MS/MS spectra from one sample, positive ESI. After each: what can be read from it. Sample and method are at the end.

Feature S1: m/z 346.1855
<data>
  <ion moz="79.055" height="28"/>
  <ion moz="86.097" height="999" assignment="C5H12N+"/>
  <ion moz="99.045" height="86" assignment="C5H7O2+"/>
  <ion moz="109.065" height="33"/>
  <ion moz="118.042" height="44"/>
  <ion moz="118.087" height="157" assignment="C5H12NO2+"/>
  <ion moz="123.081" height="31"/>
  <ion moz="132.102" height="480" assignment="C6H14NO2+"/>
  <ion moz="151.076" height="572" assignment="C9H11O2+"/>
  <ion moz="153.091" height="34"/>
  <ion moz="165.091" height="206" assignment="C10H13O2+"/>
  <ion moz="169.086" height="55" assignment="C9H13O3+"/>
  <ion moz="170.118" height="49" assignment="C9H16NO2+"/>
  <ion moz="179.070" height="43" assignment="C10H11O3+"/>
  <ion moz="184.133" height="170" assignment="C10H18NO2+"/>
  <ion moz="197.081" height="54" assignment="C10H13O4+"/>
  <ion moz="208.098" height="29"/>
  <ion moz="264.160" height="211" assignment="C15H22NO3+"/>
  <ion moz="282.168" height="39"/>
  <ion moz="300.180" height="122" assignment="C15H26NO5+"/>
  <ion moz="310.165" height="175" assignment="C16H24NO5+"/>
  <ion moz="328.173" height="48"/>
</data>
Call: C16H28NO7+; most likely C16H27NO7 as [M+H]+. No structure assigned. Likely class: Carboxylic acids and derivatives. Estimated probability 0.86. It comes off at 4.7 min.

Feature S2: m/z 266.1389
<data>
  <ion moz="103.055" height="20"/>
  <ion moz="118.087" height="31"/>
  <ion moz="120.081" height="999" assignment="C8H10N+"/>
  <ion moz="121.065" height="13"/>
  <ion moz="131.049" height="18"/>
  <ion moz="149.060" height="16"/>
  <ion moz="166.086" height="356" assignment="C9H12NO2+"/>
  <ion moz="220.133" height="248" assignment="C13H18NO2+"/>
  <ion moz="266.137" height="29" assignment="precursor"/>
</data>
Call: The ion is C14H20NO4+. Likely class: Carboxylic acids and derivatives. Estimated probability 1.00. It comes off at 4.7 min.

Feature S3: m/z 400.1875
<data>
  <ion moz="86.097" height="77" assignment="C5H12N+"/>
  <ion moz="91.055" height="56" assignment="C7H7+"/>
  <ion moz="98.061" height="24"/>
  <ion moz="120.081" height="24"/>
  <ion moz="130.065" height="16"/>
  <ion moz="137.071" height="77" assignment="C7H9N2O+"/>
  <ion moz="144.081" height="18"/>
  <ion moz="163.074" height="15"/>
  <ion moz="165.089" height="21"/>
  <ion moz="179.118" height="449" assignment="C10H15N2O+"/>
  <ion moz="183.113" height="25"/>
  <ion moz="207.113" height="999" assignment="C11H15N2O2+"/>
  <ion moz="209.129" height="20"/>
  <ion moz="227.118" height="335" assignment="C14H15N2O+"/>
  <ion moz="235.108" height="213" assignment="C12H15N2O3+"/>
  <ion moz="255.113" height="316" assignment="C15H15N2O2+"/>
  <ion moz="257.128" height="16"/>
  <ion moz="283.108" height="59" assignment="C16H15N2O3+"/>
  <ion moz="287.101" height="17"/>
  <ion moz="326.186" height="15"/>
  <ion moz="354.181" height="67" assignment="C20H24N3O3+"/>
  <ion moz="400.185" height="102" assignment="precursor"/>
</data>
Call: Tentative composition C21H26N3O5+. Estimated probability 0.83. It comes off at 4.7 min.

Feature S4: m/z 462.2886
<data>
  <ion moz="76.040" height="85" assignment="C2H6NO2+"/>
  <ion moz="86.097" height="100" assignment="C5H12N+"/>
  <ion moz="95.086" height="72" assignment="C7H11+"/>
  <ion moz="120.081" height="66" assignment="C8H10N+"/>
  <ion moz="147.117" height="58" assignment="C11H15+"/>
  <ion moz="159.117" height="109" assignment="C12H15+"/>
  <ion moz="185.133" height="71" assignment="C14H17+"/>
  <ion moz="195.117" height="119" assignment="C15H15+"/>
  <ion moz="197.132" height="96" assignment="C15H17+"/>
  <ion moz="209.132" height="88" assignment="C16H17+"/>
  <ion moz="211.148" height="63" assignment="C16H19+"/>
  <ion moz="223.149" height="74" assignment="C17H19+"/>
  <ion moz="243.138" height="110" assignment="C16H19O2+"/>
  <ion moz="305.226" height="425" assignment="C23H29+"/>
  <ion moz="323.237" height="517" assignment="C23H31O+"/>
  <ion moz="331.140" height="75"/>
  <ion moz="333.221" height="310" assignment="C24H29O+"/>
  <ion moz="351.232" height="999" assignment="C24H31O2+"/>
  <ion moz="369.243" height="748" assignment="C24H33O3+"/>
  <ion moz="387.253" height="249" assignment="C24H35O4+"/>
  <ion moz="444.274" height="119" assignment="C26H38NO5+"/>
  <ion moz="462.287" height="546" assignment="precursor"/>
</data>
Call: C26H40NO6+; most likely C26H39NO6 as [M+H]+. No structure assigned. Likely class: Steroids and steroid derivatives. Estimated probability 0.93. It comes off at 4.7 min.
Candidates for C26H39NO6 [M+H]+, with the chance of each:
CC(CCC(=O)NCC(=O)O)C1CCC2C3C(=O)CC4CC(O)CCC4(C)C3CC(=O)C12C (in silico), p=19%
other, p=81%

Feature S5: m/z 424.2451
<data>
  <ion moz="86.097" height="566" assignment="C5H12N+"/>
  <ion moz="120.081" height="195" assignment="C8H10N+"/>
  <ion moz="122.097" height="220" assignment="C8H12N+"/>
  <ion moz="132.102" height="76" assignment="C6H14NO2+"/>
  <ion moz="150.091" height="148" assignment="C9H12NO+"/>
  <ion moz="154.086" height="75" assignment="C8H12NO2+"/>
  <ion moz="164.107" height="149" assignment="C10H14NO+"/>
  <ion moz="165.102" height="120" assignment="C9H13N2O+"/>
  <ion moz="166.086" height="195" assignment="C9H12NO2+"/>
  <ion moz="181.134" height="93" assignment="C10H17N2O+"/>
  <ion moz="211.108" height="125" assignment="C10H15N2O3+"/>
  <ion moz="221.165" height="403" assignment="C13H21N2O+"/>
  <ion moz="229.155" height="101" assignment="C11H21N2O3+"/>
  <ion moz="233.165" height="128" assignment="C14H21N2O+"/>
  <ion moz="235.181" height="407" assignment="C14H23N2O+"/>
  <ion moz="265.155" height="889" assignment="C14H21N2O3+"/>
  <ion moz="279.171" height="999" assignment="C15H23N2O3+"/>
  <ion moz="279.206" height="110" assignment="C16H27N2O2+"/>
  <ion moz="309.180" height="114" assignment="C16H25N2O4+"/>
  <ion moz="353.147" height="117"/>
  <ion moz="378.240" height="584" assignment="C20H32N3O4+"/>
  <ion moz="424.239" height="298"/>
</data>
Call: C21H34N3O6+; most likely C21H33N3O6 as [M+H]+. No structure assigned. Estimated probability 0.96. It comes off at 4.7 min.

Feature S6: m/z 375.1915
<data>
  <ion moz="84.081" height="36"/>
  <ion moz="86.097" height="184" assignment="C5H12N+"/>
  <ion moz="100.076" height="47" assignment="C5H10NO+"/>
  <ion moz="110.061" height="129" assignment="C6H8NO+"/>
  <ion moz="112.076" height="73" assignment="C6H10NO+"/>
  <ion moz="120.081" height="35"/>
  <ion moz="136.076" height="75" assignment="C8H10NO+"/>
  <ion moz="138.128" height="40" assignment="C9H16N+"/>
  <ion moz="140.071" height="49" assignment="C7H10NO2+"/>
  <ion moz="165.055" height="36"/>
  <ion moz="166.123" height="999" assignment="C10H16NO+"/>
  <ion moz="182.118" height="53" assignment="C10H16NO2+"/>
  <ion moz="194.118" height="139" assignment="C11H16NO2+"/>
  <ion moz="216.102" height="601" assignment="C13H14NO2+"/>
  <ion moz="230.119" height="33"/>
  <ion moz="230.997" height="35"/>
  <ion moz="244.096" height="34"/>
  <ion moz="262.108" height="68" assignment="C14H16NO4+"/>
  <ion moz="288.033" height="127"/>
  <ion moz="306.043" height="74"/>
  <ion moz="329.186" height="71" assignment="C19H25N2O3+"/>
  <ion moz="375.191" height="170" assignment="precursor"/>
</data>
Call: C20H27N2O5+; most likely C20H26N2O5 as [M+H]+. No structure assigned. Estimated probability 0.84. It comes off at 4.7 min.

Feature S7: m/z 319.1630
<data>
  <ion moz="86.097" height="115" assignment="C5H12N+"/>
  <ion moz="91.055" height="54" assignment="C7H7+"/>
  <ion moz="117.070" height="53" assignment="C9H9+"/>
  <ion moz="126.128" height="55" assignment="C8H16N+"/>
  <ion moz="130.050" height="54" assignment="C5H8NO3+"/>
  <ion moz="131.049" height="80" assignment="C9H7O+"/>
  <ion moz="154.086" height="58" assignment="C8H12NO2+"/>
  <ion moz="155.085" height="247" assignment="C12H11+"/>
  <ion moz="172.133" height="172" assignment="C9H18NO2+"/>
  <ion moz="173.060" height="149" assignment="C11H9O2+"/>
  <ion moz="173.096" height="134" assignment="C12H13O+"/>
  <ion moz="178.099" height="88" assignment="C11H14O2+•"/>
  <ion moz="205.071" height="61" assignment="C9H12NNaO3+•"/>
  <ion moz="206.095" height="81"/>
  <ion moz="216.136" height="72" assignment="C12H19NNaO+"/>
  <ion moz="226.894" height="67"/>
  <ion moz="254.868" height="58"/>
  <ion moz="260.126" height="299" assignment="C13H19NNaO3+"/>
  <ion moz="273.132" height="72"/>
  <ion moz="273.169" height="210"/>
  <ion moz="278.135" height="80"/>
  <ion moz="319.163" height="999" assignment="precursor"/>
</data>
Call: The ion is C15H24N2NaO4+. This ion alone may not settle the call. Estimated probability 0.91. It comes off at 4.8 min.

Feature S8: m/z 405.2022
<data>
  <ion moz="86.097" height="174" assignment="C5H12N+"/>
  <ion moz="107.050" height="123" assignment="C7H7O+"/>
  <ion moz="114.055" height="59" assignment="C5H8NO2+"/>
  <ion moz="116.071" height="71" assignment="C5H10NO2+"/>
  <ion moz="120.081" height="100" assignment="C8H10N+"/>
  <ion moz="131.049" height="259" assignment="C9H7O+"/>
  <ion moz="141.066" height="46" assignment="C6H9N2O2+"/>
  <ion moz="149.060" height="65" assignment="C9H9O2+"/>
  <ion moz="194.118" height="49" assignment="C11H16NO2+"/>
  <ion moz="195.113" height="60" assignment="C10H15N2O2+"/>
  <ion moz="197.130" height="58" assignment="C10H17N2O2+"/>
  <ion moz="200.107" height="169" assignment="C13H14NO+"/>
  <ion moz="209.130" height="80"/>
  <ion moz="211.144" height="72" assignment="C11H19N2O2+"/>
  <ion moz="228.102" height="297" assignment="C14H14NO2+"/>
  <ion moz="229.155" height="74" assignment="C11H21N2O3+"/>
  <ion moz="246.112" height="999" assignment="C14H16NO3+"/>
  <ion moz="274.107" height="920" assignment="C15H16NO4+"/>
  <ion moz="288.123" height="59" assignment="C16H18NO4+"/>
  <ion moz="387.192" height="516" assignment="C21H27N2O5+"/>
  <ion moz="388.194" height="55"/>
  <ion moz="405.197" height="93"/>
</data>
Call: Tentative composition C21H29N2O6+. Estimated probability 0.60. It comes off at 4.9 min.

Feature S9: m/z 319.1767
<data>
  <ion moz="86.097" height="13"/>
  <ion moz="120.081" height="11"/>
  <ion moz="126.092" height="17" assignment="C7H12NO+"/>
  <ion moz="126.128" height="6"/>
  <ion moz="133.076" height="21" assignment="C8H9N2+"/>
  <ion moz="162.103" height="29" assignment="C9H12N3+"/>
  <ion moz="172.133" height="28" assignment="C9H18NO2+"/>
  <ion moz="178.098" height="251" assignment="C9H12N3O+"/>
  <ion moz="187.098" height="10"/>
  <ion moz="190.098" height="7"/>
  <ion moz="205.109" height="56" assignment="C10H13N4O+"/>
  <ion moz="206.093" height="232" assignment="C10H12N3O2+"/>
  <ion moz="208.883" height="11"/>
  <ion moz="226.893" height="14"/>
  <ion moz="231.124" height="8"/>
  <ion moz="254.869" height="15"/>
  <ion moz="255.160" height="28" assignment="C15H19N4+"/>
  <ion moz="273.171" height="380" assignment="C15H21N4O+"/>
  <ion moz="275.144" height="10"/>
  <ion moz="275.187" height="226" assignment="C15H23N4O+"/>
  <ion moz="277.130" height="21" assignment="C13H17N4O3+"/>
  <ion moz="319.177" height="999" assignment="precursor"/>
</data>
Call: C16H23N4O3+; most likely C16H22N4O3 as [M+H]+. No structure assigned. Likely class: Carboxylic acids and derivatives. Estimated probability 0.95. It comes off at 4.9 min.

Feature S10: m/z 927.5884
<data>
  <ion moz="76.040" height="50" assignment="C2H6NO2+"/>
  <ion moz="158.081" height="45" assignment="C7H12NO3+"/>
  <ion moz="197.132" height="38"/>
  <ion moz="199.148" height="44" assignment="C15H19+"/>
  <ion moz="209.133" height="102" assignment="C16H17+"/>
  <ion moz="227.143" height="157" assignment="C16H19O+"/>
  <ion moz="235.149" height="100" assignment="C18H19+"/>
  <ion moz="243.138" height="72" assignment="C16H19O2+"/>
  <ion moz="253.159" height="126" assignment="C18H21O+"/>
  <ion moz="271.167" height="42" assignment="C13H23N2O4+"/>
  <ion moz="307.241" height="107" assignment="C23H31+"/>
  <ion moz="317.227" height="297" assignment="C24H29+"/>
  <ion moz="319.166" height="49" assignment="C17H23N2O4+"/>
  <ion moz="328.192" height="37"/>
  <ion moz="335.237" height="793" assignment="C24H31O+"/>
  <ion moz="353.248" height="321" assignment="C24H33O2+"/>
  <ion moz="371.258" height="90" assignment="C24H35O3+"/>
  <ion moz="410.269" height="343" assignment="C26H36NO3+"/>
  <ion moz="428.280" height="479" assignment="C26H38NO4+"/>
  <ion moz="446.290" height="999" assignment="C26H40NO5+"/>
  <ion moz="464.240" height="46" assignment="C35H30N+"/>
  <ion moz="464.300" height="544" assignment="C26H42NO6+"/>
</data>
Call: The ion is C52H83N2O12+. Likely class: Steroids and steroid derivatives. Estimated probability 0.97. It comes off at 5.0 min.

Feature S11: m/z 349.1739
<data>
  <ion moz="86.061" height="14"/>
  <ion moz="86.097" height="60" assignment="C5H12N+"/>
  <ion moz="98.073" height="14"/>
  <ion moz="120.081" height="39" assignment="C8H10N+"/>
  <ion moz="132.102" height="24" assignment="C6H14NO2+"/>
  <ion moz="140.144" height="12"/>
  <ion moz="151.977" height="13"/>
  <ion moz="174.091" height="13"/>
  <ion moz="188.105" height="16"/>
  <ion moz="192.063" height="14"/>
  <ion moz="200.046" height="13"/>
  <ion moz="236.089" height="577" assignment="C10H15NNaO4+"/>
  <ion moz="250.105" height="297" assignment="C11H17NNaO4+"/>
  <ion moz="270.055" height="27"/>
  <ion moz="290.076" height="30"/>
  <ion moz="303.141" height="15"/>
  <ion moz="303.175" height="15"/>
  <ion moz="305.147" height="15"/>
  <ion moz="308.029" height="38"/>
  <ion moz="326.039" height="64"/>
  <ion moz="331.138" height="14"/>
  <ion moz="349.173" height="999" assignment="precursor"/>
</data>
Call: C16H26N2NaO5+; most likely C16H26N2O5 as [M+Na]+. No structure assigned. Estimated probability 0.94. It comes off at 5.0 min.

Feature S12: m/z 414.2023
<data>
  <ion moz="84.081" height="22"/>
  <ion moz="86.097" height="85" assignment="C5H12N+"/>
  <ion moz="91.055" height="149" assignment="C7H7+"/>
  <ion moz="98.061" height="39"/>
  <ion moz="110.060" height="13"/>
  <ion moz="120.081" height="55" assignment="C8H10N+"/>
  <ion moz="130.065" height="30"/>
  <ion moz="144.081" height="37"/>
  <ion moz="156.138" height="50" assignment="C9H18NO+"/>
  <ion moz="166.123" height="16"/>
  <ion moz="183.113" height="14"/>
  <ion moz="184.134" height="34"/>
  <ion moz="193.134" height="476" assignment="C11H17N2O+"/>
  <ion moz="221.129" height="384" assignment="C12H17N2O2+"/>
  <ion moz="227.118" height="999" assignment="C14H15N2O+"/>
  <ion moz="231.171" height="30"/>
  <ion moz="249.123" height="82" assignment="C13H17N2O3+"/>
  <ion moz="255.113" height="936" assignment="C15H15N2O2+"/>
  <ion moz="257.128" height="16"/>
  <ion moz="283.108" height="175" assignment="C16H15N2O3+"/>
  <ion moz="368.197" height="83" assignment="C21H26N3O3+"/>
  <ion moz="414.202" height="55" assignment="precursor"/>
</data>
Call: C22H28N3O5+; most likely C22H27N3O5 as [M+H]+. No structure assigned. Likely class: Carboxylic acids and derivatives. Estimated probability 0.74. It comes off at 5.1 min.

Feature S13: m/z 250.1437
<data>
  <ion moz="86.097" height="999" assignment="C5H12N+"/>
  <ion moz="91.055" height="446" assignment="C7H7+"/>
  <ion moz="113.072" height="14"/>
  <ion moz="120.081" height="134" assignment="C8H10N+"/>
  <ion moz="124.113" height="13"/>
  <ion moz="132.102" height="479" assignment="C6H14NO2+"/>
  <ion moz="153.139" height="49"/>
  <ion moz="166.086" height="104" assignment="C9H12NO2+"/>
  <ion moz="181.134" height="18"/>
  <ion moz="182.050" height="22"/>
  <ion moz="185.928" height="35"/>
  <ion moz="186.078" height="16"/>
  <ion moz="203.939" height="69"/>
  <ion moz="204.138" height="244" assignment="C13H18NO+"/>
  <ion moz="208.944" height="82"/>
  <ion moz="209.129" height="263"/>
  <ion moz="226.954" height="107"/>
  <ion moz="232.133" height="24"/>
  <ion moz="250.145" height="54" assignment="precursor"/>
</data>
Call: The ion is C14H20NO3+. Likely class: Carboxylic acids and derivatives. Estimated probability 1.00. It comes off at 5.1 min.

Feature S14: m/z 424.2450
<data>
  <ion moz="86.097" height="245" assignment="C5H12N+"/>
  <ion moz="122.097" height="255" assignment="C8H12N+"/>
  <ion moz="150.091" height="110" assignment="C9H12NO+"/>
  <ion moz="165.102" height="108" assignment="C9H13N2O+"/>
  <ion moz="177.089" height="139"/>
  <ion moz="178.092" height="122"/>
  <ion moz="207.099" height="65"/>
  <ion moz="208.103" height="96"/>
  <ion moz="211.108" height="67" assignment="C10H15N2O3+"/>
  <ion moz="219.150" height="83" assignment="C13H19N2O+"/>
  <ion moz="221.165" height="487" assignment="C13H21N2O+"/>
  <ion moz="235.180" height="195" assignment="C14H23N2O+"/>
  <ion moz="247.144" height="81" assignment="C14H19N2O2+"/>
  <ion moz="265.155" height="999" assignment="C14H21N2O3+"/>
  <ion moz="279.170" height="566" assignment="C15H23N2O3+"/>
  <ion moz="293.150" height="77" assignment="C15H21N2O4+"/>
  <ion moz="352.229" height="78"/>
  <ion moz="370.245" height="110"/>
  <ion moz="378.240" height="289" assignment="C20H32N3O4+"/>
  <ion moz="380.254" height="120" assignment="C20H34N3O4+"/>
  <ion moz="383.157" height="63"/>
  <ion moz="424.246" height="92" assignment="precursor"/>
</data>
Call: C21H34N3O6+; most likely C21H33N3O6 as [M+H]+. No structure assigned. Likely class: Carboxylic acids and derivatives. Estimated probability 0.95. It comes off at 5.1 min.

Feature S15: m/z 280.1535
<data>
  <ion moz="86.097" height="999" assignment="C5H12N+"/>
  <ion moz="103.055" height="15"/>
  <ion moz="120.081" height="72" assignment="C8H10N+"/>
  <ion moz="121.065" height="44" assignment="C8H9O+"/>
  <ion moz="121.084" height="46"/>
  <ion moz="122.097" height="10"/>
  <ion moz="132.102" height="198" assignment="C6H14NO2+"/>
  <ion moz="155.118" height="10"/>
  <ion moz="167.081" height="10"/>
  <ion moz="185.910" height="12"/>
  <ion moz="215.920" height="67"/>
  <ion moz="233.932" height="16"/>
  <ion moz="234.148" height="314" assignment="C14H20NO2+"/>
  <ion moz="235.145" height="10"/>
  <ion moz="238.937" height="21"/>
  <ion moz="239.082" height="81"/>
  <ion moz="262.145" height="14"/>
</data>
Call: The ion is C15H22NO4+. Likely class: Carboxylic acids and derivatives. Estimated probability 1.00. It comes off at 5.2 min.

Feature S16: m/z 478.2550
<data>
  <ion moz="86.097" height="38"/>
  <ion moz="91.055" height="57" assignment="C7H7+"/>
  <ion moz="120.081" height="54" assignment="C8H10N+"/>
  <ion moz="144.102" height="83" assignment="C7H14NO2+"/>
  <ion moz="146.097" height="48" assignment="C10H12N+"/>
  <ion moz="155.118" height="59" assignment="C8H15N2O+"/>
  <ion moz="174.091" height="147" assignment="C11H12NO+"/>
  <ion moz="192.102" height="58" assignment="C11H14NO2+"/>
  <ion moz="201.123" height="45" assignment="C9H17N2O3+"/>
  <ion moz="229.134" height="53" assignment="C14H17N2O+"/>
  <ion moz="243.149" height="78" assignment="C15H19N2O+"/>
  <ion moz="245.165" height="50" assignment="C15H21N2O+"/>
  <ion moz="273.160" height="165" assignment="C16H21N2O2+"/>
  <ion moz="275.139" height="64" assignment="C15H19N2O3+"/>
  <ion moz="285.181" height="128" assignment="C14H25N2O4+"/>
  <ion moz="287.175" height="47" assignment="C17H23N2O2+"/>
  <ion moz="289.155" height="114" assignment="C16H21N2O3+"/>
  <ion moz="301.155" height="37"/>
  <ion moz="319.165" height="999" assignment="C17H23N2O4+"/>
  <ion moz="333.181" height="420" assignment="C18H25N2O4+"/>
  <ion moz="434.230" height="44" assignment="C22H32N3O6+"/>
  <ion moz="478.256" height="120" assignment="precursor"/>
</data>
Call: C24H36N3O7+; most likely C24H35N3O7 as [M+H]+. No structure assigned. Likely class: Carboxylic acids and derivatives. Estimated probability 0.93. It comes off at 5.4 min.

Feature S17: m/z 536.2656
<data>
  <ion moz="148.004" height="944"/>
  <ion moz="375.229" height="39"/>
  <ion moz="393.240" height="132"/>
  <ion moz="411.251" height="999" assignment="C24H36NaO4+"/>
  <ion moz="500.244" height="150"/>
  <ion moz="518.255" height="282"/>
  <ion moz="536.265" height="493" assignment="precursor"/>
</data>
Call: C26H43NO7S, [M+Na]+, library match (level 2). SMILES CC(CCC(=O)NCCS(=O)(=O)O)C1CCC2C3C(O)CC4CC(=O)CCC4(C)C3CC(O)C12C. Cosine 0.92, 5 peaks. It comes off at 5.5 min.

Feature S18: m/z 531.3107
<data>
  <ion moz="86.097" height="43" assignment="C5H12N+"/>
  <ion moz="126.022" height="205" assignment="C2H8NO3S+"/>
  <ion moz="169.101" height="45" assignment="C13H13+"/>
  <ion moz="183.117" height="43" assignment="C14H15+"/>
  <ion moz="199.148" height="80" assignment="C15H19+"/>
  <ion moz="208.064" height="76" assignment="C7H14NO4S+"/>
  <ion moz="209.133" height="105"/>
  <ion moz="225.163" height="77" assignment="C17H21+"/>
  <ion moz="227.143" height="195" assignment="C16H19O+"/>
  <ion moz="235.149" height="119"/>
  <ion moz="243.138" height="50" assignment="C16H19O2+"/>
  <ion moz="253.159" height="162"/>
  <ion moz="307.242" height="97"/>
  <ion moz="317.227" height="319"/>
  <ion moz="335.237" height="999"/>
  <ion moz="353.247" height="344"/>
  <ion moz="371.258" height="56" assignment="C24H35O3+"/>
  <ion moz="378.172" height="54"/>
  <ion moz="460.252" height="480" assignment="C26H38NO4S+"/>
  <ion moz="478.263" height="768" assignment="C26H40NO5S+"/>
  <ion moz="496.273" height="864" assignment="C26H42NO6S+"/>
  <ion moz="514.285" height="153" assignment="C26H44NO7S+"/>
</data>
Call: C26H47N2O7S+; most likely C26H43NO7S as [M+NH4]+. No structure assigned. Likely class: Steroids and steroid derivatives. Estimated probability 0.97. It comes off at 5.5 min.
Candidates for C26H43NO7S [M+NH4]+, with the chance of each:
7-oxo-taurodeoxycholate, CC(CCC(=O)NCCS(=O)(=O)O)C1CCC2C3C(=O)CC4CC(O)CCC4(C)C3CC(O)C12C, p=44%
other, p=56%

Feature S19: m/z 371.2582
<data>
  <ion moz="81.070" height="50" assignment="C6H9+"/>
  <ion moz="93.070" height="59" assignment="C7H9+"/>
  <ion moz="95.086" height="64" assignment="C7H11+"/>
  <ion moz="145.101" height="67" assignment="C11H13+"/>
  <ion moz="157.101" height="82" assignment="C12H13+"/>
  <ion moz="159.117" height="77" assignment="C12H15+"/>
  <ion moz="169.101" height="51" assignment="C13H13+"/>
  <ion moz="197.133" height="121" assignment="C15H17+"/>
  <ion moz="199.148" height="58" assignment="C15H19+"/>
  <ion moz="209.133" height="79" assignment="C16H17+"/>
  <ion moz="211.148" height="103" assignment="C16H19+"/>
  <ion moz="223.148" height="53" assignment="C17H19+"/>
  <ion moz="225.163" height="66" assignment="C17H21+"/>
  <ion moz="227.143" height="88" assignment="C16H19O+"/>
  <ion moz="235.149" height="60"/>
  <ion moz="241.159" height="54" assignment="C17H21O+"/>
  <ion moz="253.158" height="50" assignment="C18H21O+"/>
  <ion moz="311.201" height="61" assignment="C21H27O2+"/>
  <ion moz="317.226" height="164" assignment="C24H29+"/>
  <ion moz="335.237" height="563" assignment="C24H31O+"/>
  <ion moz="353.247" height="999" assignment="C24H33O2+"/>
  <ion moz="371.258" height="632" assignment="precursor"/>
</data>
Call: The ion is C24H35O3+. Likely class: Steroids and steroid derivatives. Estimated probability 1.00. It comes off at 5.5 min.

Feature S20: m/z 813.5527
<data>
  <ion moz="95.086" height="32"/>
  <ion moz="121.101" height="41" assignment="C9H13+"/>
  <ion moz="177.089" height="35"/>
  <ion moz="185.133" height="24"/>
  <ion moz="197.133" height="40" assignment="C15H17+"/>
  <ion moz="209.133" height="35"/>
  <ion moz="227.142" height="57" assignment="C16H19O+"/>
  <ion moz="235.148" height="75" assignment="C18H19+"/>
  <ion moz="243.138" height="96" assignment="C16H19O2+"/>
  <ion moz="245.154" height="100" assignment="C16H21O2+"/>
  <ion moz="253.160" height="105" assignment="C18H21O+"/>
  <ion moz="271.169" height="208" assignment="C18H23O2+"/>
  <ion moz="285.185" height="37"/>
  <ion moz="307.242" height="104" assignment="C23H31+"/>
  <ion moz="311.200" height="50" assignment="C21H27O2+"/>
  <ion moz="317.227" height="159" assignment="C24H29+"/>
  <ion moz="335.237" height="362" assignment="C24H31O+"/>
  <ion moz="353.248" height="999" assignment="C24H33O2+"/>
  <ion moz="371.258" height="420" assignment="C24H35O3+"/>
  <ion moz="389.222" height="34"/>
  <ion moz="389.269" height="427" assignment="C24H37O4+"/>
  <ion moz="407.278" height="114" assignment="C24H39O5+"/>
</data>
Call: The ion is C48H77O10+. Likely class: Steroids and steroid derivatives. Estimated probability 1.00. It comes off at 5.5 min.

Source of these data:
Source: Alteromonas
Mass spectrometer: Q Exactive
Genotype: wild type
Medium: iron-supplemented medium
Extract: PPL SPE, not acidified
Method: native ESI with post-column iron addition
Project: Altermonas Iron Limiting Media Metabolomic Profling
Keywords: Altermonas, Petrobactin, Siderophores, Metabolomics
